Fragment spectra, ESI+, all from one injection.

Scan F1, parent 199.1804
strong (>30%): 74.0967 [C4H12N+] 199.1804 [C11H23N2O+ (precursor)] 100.0758 [C5H10NO+ (C6H13N lost)]
medium (5-30%): 114.0550 83.0858 [C6H11+] 72.0447 [C3H6NO+] 75.1001
weak (<5%): 158.1538
Interpretation: Ion C11H23N2O+, likely [M+H]+ of C11H22N2O; structure open. (p = 0.95). RT 24.3 min.
Structure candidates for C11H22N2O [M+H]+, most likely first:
3-cyclohexyl-1,1-diethylurea, CCN(CC)C(=O)NC1CCCCC1, p=20%
not listed, p=80%

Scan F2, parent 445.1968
strong (>30%): 229.0970 [C13H13N2O2+]
medium (5-30%): 200.0706 [C12H10NO2+] 174.0912 [C11H12NO+] 413.1703 [C22H25N2O6+ (CH4O lost)] 230.1007 427.1875 [C23H27N2O6+ (H2O lost)] 201.1024 [C12H13N2O+] 367.1649 [C21H23N2O4+ (C2H6O3 lost)] 339.1690 [C20H23N2O3+] 445.2016 [C23H29N2O7+ (precursor)]
Interpretation: Ion C23H29N2O7+, likely [M+H]+ of C23H28N2O7; structure open. (p = 0.96). RT 24.4 min.

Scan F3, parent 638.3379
strong (>30%): 173.0807 [C8H13O4+] 155.0701 [C8H11O3+] 603.3016 [C29H47O13+ (H2O + NH3 lost)] 111.0442 [C6H7O2+] 217.1071 [C10H17O5+] 215.1277 [C11H19O4+]
medium (5-30%): 129.0546 [C6H9O3+] 604.3046 431.2248 389.1795 [C18H29O9+]
Interpretation: Ion C29H52NO14+, likely [M+NH4]+ of C29H48O14; structure open. (p = 0.99). RT 24.3 min.

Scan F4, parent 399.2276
strong (>30%): 399.2274 [C23H31N2O4+ (precursor)] 174.0913 [C11H12NO+]
medium (5-30%): 226.1438 [C12H20NO3+] 397.2123 238.1437 [C13H20NO3+] 110.0966 [C7H12N+] 175.0945 367.2010 [C22H27N2O3+ (CH4O lost)] 200.1072 [C13H14NO+]
weak (<5%): 159.0676
Interpretation: C23H30N2O4, [M+H]+: Mitragynine or an isomer (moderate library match). CCC1CN2CCc3c([nH]c4cccc(OC)c34)C2CC1C(=COC)C(=O)OC. RT 24.2 min.

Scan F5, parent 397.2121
strong (>30%): 397.2121 [C23H29N2O4+ (precursor)] 174.0912 [C11H12NO+]
medium (5-30%): 226.1435 [C12H20NO3+] 395.1986 238.1435 [C13H20NO3+] 381.1801 [C22H25N2O4+ (CH4 lost)] 227.1177 [C14H15N2O+] 364.1346 281.1643 [C18H21N2O+] 363.1310
Interpretation: Ion C23H29N2O4+, likely [M+H]+ of C23H28N2O4; structure open. (p = 0.95). RT 24.4 min.
Structure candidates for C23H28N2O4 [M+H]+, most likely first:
Paynantheine, C=CC1CN2CCc3c([nH]c4cccc(OC)c34)C2CC1C(=COC)C(=O)OC, p=46%
not listed, p=54%

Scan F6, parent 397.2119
strong (>30%): 397.2122 [C23H29N2O4+ (precursor)] 174.0913 [C11H12NO+]
medium (5-30%): 226.1436 [C12H20NO3+] 238.1435 [C13H20NO3+] 395.1963 227.1175 [C14H15N2O+] 381.1805 [C22H25N2O4+ (CH4 lost)] 281.1645 [C18H21N2O+] 110.0966 [C7H12N+] 367.2020 [C22H27N2O3+ (CH2O lost)]
Interpretation: Ion C23H29N2O4+, likely [M+H]+ of C23H28N2O4; structure open. (p = 0.96). RT 24.2 min.
Structure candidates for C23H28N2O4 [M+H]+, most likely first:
Paynantheine, C=CC1CN2CCc3c([nH]c4cccc(OC)c34)C2CC1C(=COC)C(=O)OC, p=46%
not listed, p=54%

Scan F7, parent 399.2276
strong (>30%): 399.2274 [C23H31N2O4+ (precursor)] 174.0912 [C11H12NO+]
medium (5-30%): 397.2119 226.1436 [C12H20NO3+] 238.1435 [C13H20NO3+] 110.0966 [C7H12N+] 175.0948 367.2015 [C22H27N2O3+ (CH4O lost)]
weak (<5%): 200.1071 [C13H14NO+] 159.0678
Interpretation: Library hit: Mitragynine; C23H30N2O4; [M+H]+; COc1cccc2[nH]c3c(c12)CCN1CC(CC)C(C(=COC)C(=O)OC)CC31. RT 24.4 min.

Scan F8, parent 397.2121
strong (>30%): 397.2121 [C23H29N2O4+ (precursor)] 174.0912 [C11H12NO+]
medium (5-30%): 238.1437 [C13H20NO3+] 226.1434 [C12H20NO3+] 395.1971 281.1644 [C18H21N2O+] 227.1178 [C14H15N2O+] 381.1800 [C22H25N2O4+ (CH4 lost)] 110.0964 [C7H12N+] 367.2015 [C22H27N2O3+ (CH2O lost)]
Interpretation: Ion C23H29N2O4+, likely [M+H]+ of C23H28N2O4; structure open. (p = 0.96). RT 24.2 min.
Structure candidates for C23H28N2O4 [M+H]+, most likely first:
Paynantheine, C=CC1CN2CCc3c([nH]c4cccc(OC)c34)C2CC1C(=COC)C(=O)OC, p=46%
not listed, p=54%

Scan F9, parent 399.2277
strong (>30%): 399.2274 [C23H31N2O4+ (precursor)] 174.0912 [C11H12NO+]
medium (5-30%): 397.2120 226.1437 [C12H20NO3+] 238.1435 [C13H20NO3+] 110.0965 [C7H12N+] 175.0943 367.2013 [C22H27N2O3+ (CH4O lost)] 229.0972 200.1071 [C13H14NO+]
Interpretation: Level 3: C23H30N2O4 | [M+H]+ | Mitragynine or isomer | CCC1CN2CCc3c([nH]c4cccc(OC)c34)C2CC1C(=COC)C(=O)OC. RT 24.2 min.

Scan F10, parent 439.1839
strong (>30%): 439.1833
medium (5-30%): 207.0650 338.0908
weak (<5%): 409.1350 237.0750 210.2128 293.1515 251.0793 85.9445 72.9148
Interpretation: Unassigned. RT 24.2 min.

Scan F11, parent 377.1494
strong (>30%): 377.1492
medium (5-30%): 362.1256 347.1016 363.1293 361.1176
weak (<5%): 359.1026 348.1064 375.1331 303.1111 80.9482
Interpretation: Unknown. RT 24.2 min.

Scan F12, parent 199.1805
strong (>30%): 74.0967 [C4H12N+] 199.1804 [C11H23N2O+ (precursor)] 100.0758 [C5H10NO+ (C6H13N lost)]
medium (5-30%): 114.0550 72.0447 [C3H6NO+] 83.0857 [C6H11+]
weak (<5%): 75.1000 158.1539
Interpretation: Ion C11H23N2O+, likely [M+H]+ of C11H22N2O; structure open. (p = 0.94). RT 24.2 min.
Structure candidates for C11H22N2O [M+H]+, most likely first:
3-cyclohexyl-1,1-diethylurea, CCN(CC)C(=O)NC1CCCCC1, p=20%
not listed, p=80%

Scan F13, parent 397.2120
strong (>30%): 397.2122 [C23H29N2O4+ (precursor)] 174.0912 [C11H12NO+]
medium (5-30%): 238.1438 [C13H20NO3+] 226.1435 [C12H20NO3+] 395.1965 227.1179 [C14H15N2O+] 381.1807 [C22H25N2O4+ (CH4 lost)] 281.1645 [C18H21N2O+] 110.0964 [C7H12N+] 367.2015 [C22H27N2O3+ (CH2O lost)]
Interpretation: Ion C23H29N2O4+, likely [M+H]+ of C23H28N2O4; structure open. (p = 0.95). RT 24.3 min.
Structure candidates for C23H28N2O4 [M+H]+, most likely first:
Paynantheine, C=CC1CN2CCc3c([nH]c4cccc(OC)c34)C2CC1C(=COC)C(=O)OC, p=46%
not listed, p=54%

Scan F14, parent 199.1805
strong (>30%): 74.0967 [C4H12N+] 199.1804 [C11H23N2O+ (precursor)] 100.0758 [C5H10NO+ (C6H13N lost)]
medium (5-30%): 114.0550 83.0858 [C6H11+] 72.0447 [C3H6NO+]
weak (<5%): 75.1000 158.1540
Interpretation: Ion C11H23N2O+, likely [M+H]+ of C11H22N2O; structure open. Likely class: Organic carbonic acids and derivatives. (p = 0.95). RT 24.4 min.
Structure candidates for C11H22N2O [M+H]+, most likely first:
3-cyclohexyl-1,1-diethylurea, CCN(CC)C(=O)NC1CCCCC1, p=20%
not listed, p=80%

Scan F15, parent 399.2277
strong (>30%): 399.2275 [C23H31N2O4+ (precursor)] 174.0912 [C11H12NO+]
medium (5-30%): 226.1434 [C12H20NO3+] 238.1436 [C13H20NO3+] 397.2125 110.0963 [C7H12N+] 175.0945 367.2021 [C22H27N2O3+ (CH4O lost)]
weak (<5%): 200.1071 [C13H14NO+] 159.0678
Interpretation: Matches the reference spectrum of Mitragynine. Formula C23H30N2O4, ion [M+H]+, structure CCC1CN2CCc3c([nH]c4cccc(OC)c34)C2CC1C(=COC)C(=O)OC. RT 24.3 min.

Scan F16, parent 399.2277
strong (>30%): 399.2274 [C23H31N2O4+ (precursor)] 174.0912 [C11H12NO+]
medium (5-30%): 226.1435 [C12H20NO3+] 238.1435 [C13H20NO3+] 397.2124 110.0965 [C7H12N+] 175.0943 367.2017 [C22H27N2O3+ (CH4O lost)] 200.1070 [C13H14NO+]
weak (<5%): 328.1541 [C19H22NO4+ (C4H9N lost)]
Interpretation: [M+H]+ of Mitragynine (C23H30N2O4); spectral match. CCC1CN2CCc3c([nH]c4cccc(OC)c34)C2CC1C(=COC)C(=O)OC A positional isomer or stereoisomer could give the same spectrum. RT 24.3 min.

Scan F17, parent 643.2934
strong (>30%): 643.2932 [C29H48NaO14+ (precursor)]
medium (5-30%): 427.1931 [C19H32NaO9+] 453.2111 428.1974
weak (<5%): 155.0704 [C8H11O3+] 217.1071 [C10H17O5+] 111.0444 [C6H7O2+] 213.0737 [C8H14NaO5+] 83.0495 [C5H7O+] 439.2276
Interpretation: Ion C29H48NaO14+, likely [M+Na]+ of C29H48O14; structure open. This ion alone may not settle the call. (p = 0.92). RT 24.4 min.

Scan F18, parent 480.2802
strong (>30%): 229.1432 [C12H21O4+] 111.0441 [C6H7O2+] 143.0701 [C7H11O3+] 173.0807 [C8H13O4+]
medium (5-30%): 155.0701 [C8H11O3+] 217.1068 [C10H17O5+] 161.0806 [C7H13O4+] 129.0545 [C6H9O3+] 463.2539 [C22H39O10+ (NH3 lost)] 115.0753 [C6H11O2+]
Interpretation: Ion C22H42NO10+, likely [M+NH4]+ of C22H38O10; structure open. (p = 0.97). RT 24.2 min.

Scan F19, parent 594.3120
strong (>30%): 173.0807 [C8H13O4+] 559.2747 [C27H43O12+ (H2O + NH3 lost)] 155.0701 [C8H11O3+] 217.1068 [C10H17O5+]
medium (5-30%): 111.0441 [C6H7O2+] 387.2014 [C19H31O8+] 215.1276 [C11H19O4+] 560.2769 129.0545 [C6H9O3+] 101.0598 [C5H9O2+]
Interpretation: Ion C27H48NO13+, likely [M+NH4]+ of C27H44O13; structure open. (p = 0.99). RT 24.1 min.

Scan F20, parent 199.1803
strong (>30%): 74.0968 [C4H12N+] 199.1804 [C11H23N2O+ (precursor)] 100.0758 [C5H10NO+ (C6H13N lost)]
medium (5-30%): 114.0551 83.0858 [C6H11+] 72.0447 [C3H6NO+]
weak (<5%): 75.1001 158.1537 [C9H20NO+ (C2H3N lost)] 184.0630
Interpretation: Ion C11H23N2O+, likely [M+H]+ of C11H22N2O; structure open. Likely class: Organic carbonic acids and derivatives. (p = 0.94). RT 24.2 min.
Structure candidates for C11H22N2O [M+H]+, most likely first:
3-cyclohexyl-1,1-diethylurea, CCN(CC)C(=O)NC1CCCCC1, p=20%
not listed, p=80%

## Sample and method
Organism or sample type: Mitragyna speciosa
Mass spectrometer: Q Exactive Plus
Strain: red vein
Method: positive mode, Q Exactive Plus
Material: leaf
Project: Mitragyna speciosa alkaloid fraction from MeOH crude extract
